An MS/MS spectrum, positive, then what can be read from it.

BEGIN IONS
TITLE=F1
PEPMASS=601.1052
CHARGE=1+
567.3703 68
560.1555 66
489.2194 83
405.0371 72
381.9977 67
377.0869 71 C18H17O9+
355.1769 92
313.0830 127
313.0551 169 C13H13O9+
312.0475 999 C14H11NNaO6+
303.0608 88 C14H11N2O6+
292.0692 113
290.0653 83 C14H12NO6+
272.0569 106
264.0568 92
255.0891 71 C16H12N2Na+
255.0453 84 C6H11N2O9+
254.0496 132 C7H12NO9+
END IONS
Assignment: Likely formula C14H11NO6 ([2M+Na]+, ion C28H22N2NaO12+). Class: Benzene and substituted derivatives. This ion alone may not settle the call. Estimated probability 0.93. Elutes at 3.1 min.

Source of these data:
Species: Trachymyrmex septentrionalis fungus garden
Mass spectrometer: maXis
Material: fungus garden
Extract: dichloromethane/methanol
Method: C18 reversed phase, ESI, maXis Q-TOF
Data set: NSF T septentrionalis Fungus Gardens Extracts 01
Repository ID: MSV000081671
